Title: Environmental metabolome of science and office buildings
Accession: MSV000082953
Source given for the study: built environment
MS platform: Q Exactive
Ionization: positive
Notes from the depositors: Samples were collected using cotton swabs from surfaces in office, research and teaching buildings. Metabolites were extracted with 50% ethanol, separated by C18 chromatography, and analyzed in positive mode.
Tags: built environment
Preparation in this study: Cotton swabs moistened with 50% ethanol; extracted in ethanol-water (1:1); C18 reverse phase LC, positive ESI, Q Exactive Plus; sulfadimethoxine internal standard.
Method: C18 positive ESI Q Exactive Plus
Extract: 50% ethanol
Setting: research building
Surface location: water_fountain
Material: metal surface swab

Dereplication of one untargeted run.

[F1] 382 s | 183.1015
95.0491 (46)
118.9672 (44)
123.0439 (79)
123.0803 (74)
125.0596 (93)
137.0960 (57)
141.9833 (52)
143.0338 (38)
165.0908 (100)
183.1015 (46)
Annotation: Composition C10H15O3+; not identified further. (p = 1.00).
Fragment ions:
- 183.1015 C10H15O3+ (precursor)
- 165.0908 C10H13O2+ (H2O lost)
- 137.0960 C9H13O+ (CH2O2 lost)
- 125.0596 C7H9O2+ (C3H6O lost)
- 123.0803 C8H11O+ (C2H4O2 lost)
- 123.0439 C7H7O2+ (C3H8O lost)
- 95.0491 C6H7O+ (C4H8O2 lost)

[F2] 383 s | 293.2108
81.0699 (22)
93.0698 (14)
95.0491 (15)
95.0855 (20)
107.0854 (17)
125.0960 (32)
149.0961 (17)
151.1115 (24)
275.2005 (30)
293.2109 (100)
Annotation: Composition C18H29O3+; not identified further. Likely class: Fatty Acyls. (p = 1.00).
Fragment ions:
- 293.2109 C18H29O3+ (precursor)
- 275.2005 C18H27O2+ (H2O lost)
- 151.1115 C10H15O+
- 149.0961 C10H13O+
- 107.0854 C8H11+
- 95.0855 C7H11+
- 95.0491 C6H7O+
- 93.0698 C7H9+
- 81.0699 C6H9+

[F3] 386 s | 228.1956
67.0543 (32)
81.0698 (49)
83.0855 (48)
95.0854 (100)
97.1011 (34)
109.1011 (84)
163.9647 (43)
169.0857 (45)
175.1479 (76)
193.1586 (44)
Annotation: Composition C13H26NO2+; not identified further. Likely class: Fatty Acyls. (p = 1.00).
Fragment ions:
- 193.1586 C13H21O+ (H2O + NH3 lost)
- 175.1479 C13H19+ (2 H2O + NH3 lost)
- 109.1011 C8H13+
- 97.1011 C7H13+
- 95.0854 C7H11+
- 83.0855 C6H11+
- 81.0698 C6H9+
- 67.0543 C5H7+

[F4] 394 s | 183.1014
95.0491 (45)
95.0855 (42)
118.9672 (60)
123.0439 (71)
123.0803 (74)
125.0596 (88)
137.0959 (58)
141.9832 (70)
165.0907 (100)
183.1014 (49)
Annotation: Composition C10H15O3+; not identified further. May be an in-source fragment. (p = 1.00).
Fragment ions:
- 183.1014 C10H15O3+ (precursor)
- 165.0907 C10H13O2+ (H2O lost)
- 137.0959 C9H13O+ (CH2O2 lost)
- 125.0596 C7H9O2+ (C3H6O lost)
- 123.0803 C8H11O+ (C2H4O2 lost)
- 123.0439 C7H7O2+ (C3H8O lost)
- 95.0855 C7H11+ (C3H4O3 lost)
- 95.0491 C6H7O+ (C4H8O2 lost)

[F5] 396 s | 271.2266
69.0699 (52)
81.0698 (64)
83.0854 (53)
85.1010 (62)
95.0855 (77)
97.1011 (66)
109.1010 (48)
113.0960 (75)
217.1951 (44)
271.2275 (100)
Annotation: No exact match. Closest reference: FA 18:2;O ([M+H]+ 297.2424), shifted by -26.0157 (-C2H2). That gives C16H30O3 ([M+H]+). Suggests C2H2 fewer. The formula is firmer than the structure.
Fragment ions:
- 271.2275 C16H31O3+ (precursor)
- 217.1951 C16H25+ (3 H2O lost)
- 113.0960 C7H13O+
- 109.1010 C8H13+
- 97.1011 C7H13+
- 95.0855 C7H11+
- 85.1010 C6H13+
- 83.0854 C6H11+
- 81.0698 C6H9+
- 69.0699 C5H9+

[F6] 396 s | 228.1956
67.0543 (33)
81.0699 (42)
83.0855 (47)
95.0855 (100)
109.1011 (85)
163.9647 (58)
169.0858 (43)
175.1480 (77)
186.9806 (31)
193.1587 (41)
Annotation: Composition C13H26NO2+; not identified further. (p = 0.99).
Fragment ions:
- 193.1587 C13H21O+ (H2O + NH3 lost)
- 175.1480 C13H19+ (2 H2O + NH3 lost)
- 109.1011 C8H13+
- 95.0855 C7H11+
- 83.0855 C6H11+
- 81.0699 C6H9+
- 67.0543 C5H7+

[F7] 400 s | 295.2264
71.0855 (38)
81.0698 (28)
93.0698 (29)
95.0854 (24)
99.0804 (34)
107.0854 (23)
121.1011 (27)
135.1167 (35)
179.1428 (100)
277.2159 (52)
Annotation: Likely formula C18H30O3 ([M+H]+, ion C18H31O3+). (p = 0.91).
Fragment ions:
- 277.2159 C18H29O2+ (H2O lost)
- 179.1428 C12H19O+
- 135.1167 C10H15+
- 107.0854 C8H11+
- 99.0804 C6H11O+
- 95.0854 C7H11+
- 93.0698 C7H9+
- 81.0698 C6H9+
- 71.0855 C5H11+

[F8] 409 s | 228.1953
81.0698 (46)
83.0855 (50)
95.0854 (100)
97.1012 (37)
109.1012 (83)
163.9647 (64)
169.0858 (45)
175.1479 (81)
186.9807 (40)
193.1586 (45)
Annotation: Composition C13H26NO2+; not identified further. (p = 0.99).
Fragment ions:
- 193.1586 C13H21O+ (H2O + NH3 lost)
- 175.1479 C13H19+ (2 H2O + NH3 lost)
- 109.1012 C8H13+
- 97.1012 C7H13+
- 95.0854 C7H11+
- 83.0855 C6H11+
- 81.0698 C6H9+

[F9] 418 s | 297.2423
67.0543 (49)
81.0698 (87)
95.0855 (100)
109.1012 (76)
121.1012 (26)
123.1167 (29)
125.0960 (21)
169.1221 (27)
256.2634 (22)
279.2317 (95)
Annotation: Composition C18H33O3+; not identified further. (p = 1.00).
Fragment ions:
- 279.2317 C18H31O2+ (H2O lost)
- 169.1221 C10H17O2+
- 123.1167 C9H15+
- 109.1012 C8H13+
- 95.0855 C7H11+
- 81.0698 C6H9+
- 67.0543 C5H7+

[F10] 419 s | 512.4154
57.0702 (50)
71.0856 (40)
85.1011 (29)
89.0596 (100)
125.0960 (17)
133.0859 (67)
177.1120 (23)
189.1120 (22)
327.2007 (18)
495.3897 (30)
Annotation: Composition C26H58NO8+; not identified further. Likely class: Organooxygen compounds. (p = 1.00).
Fragment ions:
- 495.3897 C26H55O8+ (NH3 lost)
- 327.2007 C14H31O8+
- 189.1120 C9H17O4+
- 177.1120 C8H17O4+
- 133.0859 C6H13O3+
- 89.0596 C4H9O2+
- 85.1011 C6H13+
- 71.0856 C5H11+
- 57.0702 C4H9+

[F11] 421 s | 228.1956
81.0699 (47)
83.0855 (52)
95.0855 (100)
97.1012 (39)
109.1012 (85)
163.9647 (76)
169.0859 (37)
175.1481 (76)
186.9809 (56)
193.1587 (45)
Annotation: Composition C13H26NO2+; not identified further. (p = 0.99).
Fragment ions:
- 193.1587 C13H21O+ (H2O + NH3 lost)
- 175.1481 C13H19+ (2 H2O + NH3 lost)
- 109.1012 C8H13+
- 97.1012 C7H13+
- 95.0855 C7H11+
- 83.0855 C6H11+
- 81.0699 C6H9+

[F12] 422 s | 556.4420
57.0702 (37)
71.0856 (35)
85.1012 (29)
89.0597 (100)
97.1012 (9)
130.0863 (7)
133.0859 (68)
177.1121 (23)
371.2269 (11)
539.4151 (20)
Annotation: Composition C28H62NO9+; not identified further. Likely class: Organooxygen compounds. (p = 1.00).
Fragment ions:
- 539.4151 C28H59O9+ (NH3 lost)
- 371.2269 C16H35O9+
- 177.1121 C8H17O4+
- 133.0859 C6H13O3+
- 97.1012 C7H13+
- 89.0597 C4H9O2+
- 85.1012 C6H13+
- 71.0856 C5H11+
- 57.0702 C4H9+

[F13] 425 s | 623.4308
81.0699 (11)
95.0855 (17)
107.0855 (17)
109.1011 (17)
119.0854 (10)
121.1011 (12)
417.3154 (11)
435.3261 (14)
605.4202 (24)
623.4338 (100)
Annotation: The ion is best explained as C39H59O6+.
Fragment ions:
- 623.4338 C39H59O6+ (precursor)
- 605.4202 C39H57O5+ (H2O lost)
- 435.3261 C30H43O2+
- 417.3154 C30H41O+
- 119.0854 C9H11+
- 109.1011 C8H13+
- 107.0855 C8H11+
- 95.0855 C7H11+
- 81.0699 C6H9+

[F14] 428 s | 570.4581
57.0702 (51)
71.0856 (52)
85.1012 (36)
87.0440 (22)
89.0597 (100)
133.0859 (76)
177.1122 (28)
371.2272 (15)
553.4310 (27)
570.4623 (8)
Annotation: Composition C29H64NO9+; not identified further. Likely class: Organooxygen compounds. (p = 1.00).
Fragment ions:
- 570.4623 C29H64NO9+ (precursor)
- 553.4310 C29H61O9+ (NH3 lost)
- 371.2272 C16H35O9+
- 177.1122 C8H17O4+
- 133.0859 C6H13O3+
- 89.0597 C4H9O2+
- 87.0440 C4H7O2+
- 85.1012 C6H13+
- 71.0856 C5H11+
- 57.0702 C4H9+

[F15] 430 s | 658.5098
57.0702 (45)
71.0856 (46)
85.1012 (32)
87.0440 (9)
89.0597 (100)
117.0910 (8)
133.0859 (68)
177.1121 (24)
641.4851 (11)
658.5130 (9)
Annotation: Composition C33H72NO11+; not identified further. Likely class: Organooxygen compounds. (p = 1.00).
Fragment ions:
- 658.5130 C33H72NO11+ (precursor)
- 641.4851 C33H69O11+ (NH3 lost)
- 177.1121 C8H17O4+
- 133.0859 C6H13O3+
- 117.0910 C6H13O2+
- 89.0597 C4H9O2+
- 87.0440 C4H7O2+
- 85.1012 C6H13+
- 71.0856 C5H11+
- 57.0702 C4H9+

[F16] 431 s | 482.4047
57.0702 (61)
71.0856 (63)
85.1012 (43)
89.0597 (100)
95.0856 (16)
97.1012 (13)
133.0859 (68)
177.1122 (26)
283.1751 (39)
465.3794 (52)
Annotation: Likely formula C25H52O7 ([M+NH4]+, ion C25H56NO7+). Likely class: Organooxygen compounds. (p = 0.96).
Fragment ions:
- 465.3794 C25H53O7+ (NH3 lost)
- 283.1751 C12H27O7+
- 97.1012 C7H13+
- 95.0856 C7H11+
- 85.1012 C6H13+
- 71.0856 C5H11+
- 57.0702 C4H9+
Candidates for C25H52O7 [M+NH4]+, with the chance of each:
- CCCCCCCCCCCCCOCCOCCOCCOCCOCCOCCO: 0.30
- CC(C)CCCCCCCCCCOCCOCCOCCOCCOCCOCCO: 0.11
- not listed: 0.59

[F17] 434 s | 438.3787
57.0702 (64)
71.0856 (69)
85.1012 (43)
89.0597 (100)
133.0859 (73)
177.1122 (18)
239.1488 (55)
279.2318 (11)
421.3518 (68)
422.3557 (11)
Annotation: Likely formula C23H48O6 ([M+NH4]+, ion C23H52NO6+). Likely class: Organooxygen compounds. (p = 0.97).
Fragment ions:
- 421.3518 C23H49O6+ (NH3 lost)
- 239.1488 C10H23O6+
- 85.1012 C6H13+
- 71.0856 C5H11+
- 57.0702 C4H9+
Candidates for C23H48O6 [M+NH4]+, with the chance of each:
- 2-[2-[2-[2-(2-tridecoxyethoxy)ethoxy]ethoxy]ethoxy]ethanol, CCCCCCCCCCCCCOCCOCCOCCOCCOCCO: 0.30
- not listed: 0.70

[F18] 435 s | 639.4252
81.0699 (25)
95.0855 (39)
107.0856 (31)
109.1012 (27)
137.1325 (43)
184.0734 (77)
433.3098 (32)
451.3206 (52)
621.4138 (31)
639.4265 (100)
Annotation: Best formula C39H58O7 as [M+H]+; not identified further.
Fragment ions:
- 639.4265 C39H59O7+ (precursor)
- 621.4138 C39H57O6+ (H2O lost)
- 451.3206 C30H43O3+
- 433.3098 C30H41O2+
- 184.0734 C9H12O4+•
- 137.1325 C10H17+
- 109.1012 C8H13+
- 107.0856 C8H11+
- 95.0855 C7H11+
- 81.0699 C6H9+

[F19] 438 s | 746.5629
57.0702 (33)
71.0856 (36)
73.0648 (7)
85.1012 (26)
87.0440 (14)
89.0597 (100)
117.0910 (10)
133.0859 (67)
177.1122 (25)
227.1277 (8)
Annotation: Likely formula C37H76O13 ([M+NH4]+, ion C37H80NO13+). (p = 0.96).
Fragment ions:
- 227.1277 C12H19O4+
- 177.1122 C8H17O4+
- 133.0859 C6H13O3+
- 117.0910 C6H13O2+
- 89.0597 C4H9O2+
- 87.0440 C4H7O2+
- 85.1012 C6H13+
- 73.0648 C4H9O+
- 71.0856 C5H11+
- 57.0702 C4H9+
Candidates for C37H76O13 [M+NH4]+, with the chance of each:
- CCCCCCCCCCCCCOCCOCCOCCOCCOCCOCCOCCOCCOCCOCCOCCOCCO: 0.30
- CC(C)CCCCCCCCCCOCCOCCOCCOCCOCCOCCOCCOCCOCCOCCOCCOCCO: 0.06
- not listed: 0.64

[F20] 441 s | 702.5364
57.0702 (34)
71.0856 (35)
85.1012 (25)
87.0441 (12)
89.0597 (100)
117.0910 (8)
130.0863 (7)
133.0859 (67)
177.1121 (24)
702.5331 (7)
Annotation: Likely formula C35H72O12 ([M+NH4]+, ion C35H76NO12+). Likely class: Organooxygen compounds. (p = 0.95).
Fragment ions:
- 702.5331 C35H76NO12+ (precursor)
- 177.1121 C8H17O4+
- 133.0859 C6H13O3+
- 117.0910 C6H13O2+
- 89.0597 C4H9O2+
- 87.0441 C4H7O2+
- 85.1012 C6H13+
- 71.0856 C5H11+
- 57.0702 C4H9+
Candidates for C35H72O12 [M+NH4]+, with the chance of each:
- CCCCCCCCCCCCCOCCOCCOCCOCCOCCOCCOCCOCCOCCOCCOCCO: 0.30
- CC(C)CCCCCCCCCCOCCOCCOCCOCCOCCOCCOCCOCCOCCOCCOCCO: 0.08
- not listed: 0.62

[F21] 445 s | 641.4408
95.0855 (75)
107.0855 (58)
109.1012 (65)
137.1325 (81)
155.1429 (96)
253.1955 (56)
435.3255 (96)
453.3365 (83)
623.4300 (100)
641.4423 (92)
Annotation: Composition C39H61O7+; not identified further. This ion alone may not settle the call. (p = 0.92).
Fragment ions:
- 641.4423 C39H61O7+ (precursor)
- 623.4300 C39H59O6+ (H2O lost)
- 453.3365 C30H45O3+
- 435.3255 C30H43O2+
- 253.1955 C19H25+
- 155.1429 C10H19O+
- 137.1325 C10H17+
- 109.1012 C8H13+
- 107.0855 C8H11+
- 95.0855 C7H11+

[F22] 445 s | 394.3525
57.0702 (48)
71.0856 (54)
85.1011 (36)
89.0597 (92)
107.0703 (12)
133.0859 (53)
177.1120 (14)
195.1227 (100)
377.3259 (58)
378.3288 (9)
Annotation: Likely formula C21H44O5 ([M+NH4]+, ion C21H48NO5+). Likely class: Organooxygen compounds. (p = 0.99).
Fragment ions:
- 377.3259 C21H45O5+ (NH3 lost)
- 195.1227 C8H19O5+
- 107.0703 C4H11O3+
- 85.1011 C6H13+
- 71.0856 C5H11+
- 57.0702 C4H9+
Candidates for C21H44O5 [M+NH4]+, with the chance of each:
- 2-[2-[2-(2-tridecoxyethoxy)ethoxy]ethoxy]ethanol, CCCCCCCCCCCCCOCCOCCOCCOCCO: 0.30
- 2-[2-[2-[2-(11-methyldodecoxy)ethoxy]ethoxy]ethoxy]ethanol, CC(C)CCCCCCCCCCOCCOCCOCCOCCO: 0.05
- not listed: 0.65

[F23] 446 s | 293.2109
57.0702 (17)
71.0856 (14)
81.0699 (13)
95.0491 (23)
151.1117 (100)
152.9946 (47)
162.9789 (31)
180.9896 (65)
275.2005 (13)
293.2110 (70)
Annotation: Composition C18H29O3+; not identified further. (p = 1.00).
Fragment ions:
- 293.2110 C18H29O3+ (precursor)
- 275.2005 C18H27O2+ (H2O lost)
- 151.1117 C10H15O+
- 95.0491 C6H7O+
- 81.0699 C6H9+
- 71.0856 C5H11+
- 57.0702 C4H9+

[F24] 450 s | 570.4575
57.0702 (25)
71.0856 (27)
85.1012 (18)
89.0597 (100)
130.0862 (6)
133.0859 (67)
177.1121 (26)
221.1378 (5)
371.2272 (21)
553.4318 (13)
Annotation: Composition C29H64NO9+; not identified further. Likely class: Organooxygen compounds. (p = 1.00).
Fragment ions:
- 553.4318 C29H61O9+ (NH3 lost)
- 371.2272 C16H35O9+
- 221.1378 C10H21O5+
- 177.1121 C8H17O4+
- 133.0859 C6H13O3+
- 89.0597 C4H9O2+
- 85.1012 C6H13+
- 71.0856 C5H11+
- 57.0702 C4H9+

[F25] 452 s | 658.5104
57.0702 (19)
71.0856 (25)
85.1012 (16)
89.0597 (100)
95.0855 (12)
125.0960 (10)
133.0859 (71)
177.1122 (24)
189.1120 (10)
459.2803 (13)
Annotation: Composition C33H72NO11+; not identified further. Likely class: Organooxygen compounds. (p = 1.00).
Fragment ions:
- 459.2803 C20H43O11+
- 189.1120 C9H17O4+
- 177.1122 C8H17O4+
- 133.0859 C6H13O3+
- 95.0855 C7H11+
- 89.0597 C4H9O2+
- 85.1012 C6H13+
- 71.0856 C5H11+
- 57.0702 C4H9+

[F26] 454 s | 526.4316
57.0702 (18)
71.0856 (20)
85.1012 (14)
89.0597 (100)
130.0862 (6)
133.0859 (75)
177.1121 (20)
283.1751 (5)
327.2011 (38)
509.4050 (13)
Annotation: Likely formula C27H56O8 ([M+NH4]+, ion C27H60NO8+). Likely class: Organooxygen compounds. (p = 0.95).
Fragment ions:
- 509.4050 C27H57O8+ (NH3 lost)
- 327.2011 C14H31O8+
- 283.1751 C12H27O7+
- 85.1012 C6H13+
- 71.0856 C5H11+
- 57.0702 C4H9+
Candidates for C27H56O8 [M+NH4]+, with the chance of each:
- CCCCCCCCCCCCCOCCOCCOCCOCCOCCOCCOCCO: 0.19
- CCCCCCCCCCCC(C)OCCOCCOCCOCCOCCOCCOCCO (in silico): 0.10
- not listed: 0.71

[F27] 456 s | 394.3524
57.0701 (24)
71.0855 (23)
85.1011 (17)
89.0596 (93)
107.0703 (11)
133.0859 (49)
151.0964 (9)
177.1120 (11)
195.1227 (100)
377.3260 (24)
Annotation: Likely formula C21H44O5 ([M+NH4]+, ion C21H48NO5+). (p = 0.99).
Fragment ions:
- 377.3260 C21H45O5+ (NH3 lost)
- 195.1227 C8H19O5+
- 151.0964 C6H15O4+
- 107.0703 C4H11O3+
- 85.1011 C6H13+
- 71.0855 C5H11+
- 57.0701 C4H9+
Candidates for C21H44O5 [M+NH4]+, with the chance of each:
- 2-[2-[2-(2-tridecoxyethoxy)ethoxy]ethoxy]ethanol, CCCCCCCCCCCCCOCCOCCOCCOCCO: 0.30
- 2-[2-[2-[2-(11-methyldodecoxy)ethoxy]ethoxy]ethoxy]ethanol, CC(C)CCCCCCCCCCOCCOCCOCCOCCO: 0.05
- not listed: 0.65

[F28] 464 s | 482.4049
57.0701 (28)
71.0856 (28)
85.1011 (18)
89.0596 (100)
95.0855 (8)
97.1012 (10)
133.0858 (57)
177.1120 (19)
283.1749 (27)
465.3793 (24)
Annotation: Likely formula C25H52O7 ([M+NH4]+, ion C25H56NO7+). Likely class: Organooxygen compounds. (p = 0.97).
Fragment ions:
- 465.3793 C25H53O7+ (NH3 lost)
- 283.1749 C12H27O7+
- 97.1012 C7H13+
- 95.0855 C7H11+
- 85.1011 C6H13+
- 71.0856 C5H11+
- 57.0701 C4H9+
Candidates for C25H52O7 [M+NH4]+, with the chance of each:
- CCCCCCCCCCCCCOCCOCCOCCOCCOCCOCCO: 0.30
- CC(C)CCCCCCCCCCOCCOCCOCCOCCOCCOCCO: 0.11
- not listed: 0.59

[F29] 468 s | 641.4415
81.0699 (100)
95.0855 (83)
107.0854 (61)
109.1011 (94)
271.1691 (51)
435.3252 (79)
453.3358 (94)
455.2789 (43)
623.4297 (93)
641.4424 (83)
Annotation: Best ion formula, uncertain: C39H61O7+. (p = 0.87).
Fragment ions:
- 641.4424 C39H61O7+ (precursor)
- 623.4297 C39H59O6+ (H2O lost)
- 455.2789 C28H39O5+
- 453.3358 C30H45O3+
- 435.3252 C30H43O2+
- 271.1691 C18H23O2+
- 109.1011 C8H13+
- 107.0854 C8H11+
- 95.0855 C7H11+
- 81.0699 C6H9+

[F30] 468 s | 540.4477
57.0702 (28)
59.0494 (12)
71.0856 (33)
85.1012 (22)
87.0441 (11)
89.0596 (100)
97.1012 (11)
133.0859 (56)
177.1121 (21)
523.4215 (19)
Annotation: Likely formula C28H58O8 ([M+NH4]+, ion C28H62NO8+). Likely class: Organooxygen compounds. (p = 0.95).
Fragment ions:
- 523.4215 C28H59O8+ (NH3 lost)
- 97.1012 C7H13+
- 87.0441 C4H7O2+
- 85.1012 C6H13+
- 71.0856 C5H11+
- 59.0494 C3H7O+
- 57.0702 C4H9+
Candidates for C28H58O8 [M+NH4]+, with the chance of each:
- CCCCCCCCCCCCCCOCCOCCOCCOCCOCCOCCOCCO: 0.44
- not listed: 0.56

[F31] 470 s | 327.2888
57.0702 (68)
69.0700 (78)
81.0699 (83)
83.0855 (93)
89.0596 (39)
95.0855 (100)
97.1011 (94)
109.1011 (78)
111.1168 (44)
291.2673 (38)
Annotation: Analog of FA 18:1; mass difference +44.0262, +C2H4O. Ion C20H39O3+, neutral C20H38O3. The formula is firmer than the structure.
Fragment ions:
- 291.2673 C20H35O+ (2 H2O lost)
- 111.1168 C8H15+
- 109.1011 C8H13+
- 97.1011 C7H13+
- 95.0855 C7H11+
- 83.0855 C6H11+
- 81.0699 C6H9+
- 69.0700 C5H9+
- 57.0702 C4H9+

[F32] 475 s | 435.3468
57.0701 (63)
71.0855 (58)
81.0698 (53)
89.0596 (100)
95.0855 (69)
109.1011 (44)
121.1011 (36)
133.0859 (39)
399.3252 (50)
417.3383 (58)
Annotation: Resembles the [M+H-H2O]+ spectrum of cholestan-6-oxo-3,5-diol (LMST01010126) (CC(C)CCCC(C)C1CCC2C3CC(=O)C4(O)CC(O)CCC4(C)C3CCC12C, m/z 401.3414); the precursor differs by +H2O2. Ion formula C27H47O4+. The link is tentative.
Fragment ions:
- 399.3252 C27H43O2+ (2 H2O lost)
- 109.1011 C8H13+
- 95.0855 C7H11+
- 81.0698 C6H9+
- 71.0855 C5H11+
- 57.0701 C4H9+

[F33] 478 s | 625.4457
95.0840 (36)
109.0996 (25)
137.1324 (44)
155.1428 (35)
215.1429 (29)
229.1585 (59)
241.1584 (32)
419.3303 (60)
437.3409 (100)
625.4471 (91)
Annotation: Composition C39H61O6+; not identified further. (p = 0.93).
Fragment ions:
- 625.4471 C39H61O6+ (precursor)
- 437.3409 C30H45O2+
- 419.3303 C30H43O+
- 241.1584 C17H21O+
- 229.1585 C16H21O+
- 215.1429 C15H19O+
- 155.1428 C10H19O+
- 137.1324 C10H17+

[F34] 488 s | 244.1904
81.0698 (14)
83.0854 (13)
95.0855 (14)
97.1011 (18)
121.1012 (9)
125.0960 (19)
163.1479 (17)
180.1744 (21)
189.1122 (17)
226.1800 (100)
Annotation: Likely formula C13H25NO3 ([M+H]+, ion C13H26NO3+). Likely class: Fatty Acyls. (p = 0.94).
Fragment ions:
- 226.1800 C13H24NO2+ (H2O lost)
- 180.1744 C12H22N+ (CH2O2 + H2O lost)
- 163.1479 C12H19+ (CH7NO3 lost)
- 97.1011 C7H13+
- 95.0855 C7H11+
- 83.0854 C6H11+
- 81.0698 C6H9+
Candidates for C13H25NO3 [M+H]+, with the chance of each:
- 13-amino-13-oxotridecanoic acid, NC(=O)CCCCCCCCCCCC(=O)O (in silico): 0.21
- not listed: 0.79

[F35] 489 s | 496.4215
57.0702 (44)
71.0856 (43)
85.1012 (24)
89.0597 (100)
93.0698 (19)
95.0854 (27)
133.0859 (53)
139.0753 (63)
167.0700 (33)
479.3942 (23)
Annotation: Likely formula C26H54O7 ([M+NH4]+, ion C26H58NO7+). (p = 0.93).
Fragment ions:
- 479.3942 C26H55O7+ (NH3 lost)
- 167.0700 C9H11O3+
- 139.0753 C8H11O2+
- 95.0854 C7H11+
- 93.0698 C7H9+
- 85.1012 C6H13+
- 71.0856 C5H11+
- 57.0702 C4H9+
Candidates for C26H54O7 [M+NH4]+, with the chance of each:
- 3,6,9,12,15,18-Hexaoxadotriacontan-1-ol, CCCCCCCCCCCCCCOCCOCCOCCOCCOCCOCCO: 0.43
- not listed: 0.57

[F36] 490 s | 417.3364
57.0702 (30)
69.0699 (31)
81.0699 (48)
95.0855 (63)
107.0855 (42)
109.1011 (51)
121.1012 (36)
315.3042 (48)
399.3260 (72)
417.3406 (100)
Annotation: Level 3: related to the [M+H-H2O]+ ion of 22R-hydroxycholesterol (LMST01010086), CC(C)CCC(O)C(C)C1CCC2C3CC=C4CC(O)CCC4(C)C3CCC12C, with +O2 (+31.9898 Da). That gives C27H45O3+. The link is tentative.
Fragment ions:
- 417.3406 C27H45O3+ (precursor)
- 399.3260 C27H43O2+ (H2O lost)
- 109.1011 C8H13+
- 107.0855 C8H11+
- 95.0855 C7H11+
- 81.0699 C6H9+
- 69.0699 C5H9+
- 57.0702 C4H9+

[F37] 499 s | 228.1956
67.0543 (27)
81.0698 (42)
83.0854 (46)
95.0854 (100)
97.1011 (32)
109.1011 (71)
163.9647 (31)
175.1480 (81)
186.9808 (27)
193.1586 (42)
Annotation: Composition C13H26NO2+; not identified further. Likely class: Fatty Acyls. (p = 1.00).
Fragment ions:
- 193.1586 C13H21O+ (H2O + NH3 lost)
- 175.1480 C13H19+ (2 H2O + NH3 lost)
- 109.1011 C8H13+
- 97.1011 C7H13+
- 95.0854 C7H11+
- 83.0854 C6H11+
- 81.0698 C6H9+
- 67.0543 C5H7+

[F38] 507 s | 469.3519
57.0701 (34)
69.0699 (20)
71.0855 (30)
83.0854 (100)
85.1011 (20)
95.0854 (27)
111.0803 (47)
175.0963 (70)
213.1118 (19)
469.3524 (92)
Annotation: Best ion formula, uncertain: C27H49O6+. (p = 0.88).
Fragment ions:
- 469.3524 C27H49O6+ (precursor)
- 213.1118 C11H17O4+
- 175.0963 C8H15O4+
- 111.0803 C7H11O+
- 95.0854 C7H11+
- 85.1011 C6H13+
- 83.0854 C6H11+
- 71.0855 C5H11+
- 69.0699 C5H9+
- 57.0701 C4H9+
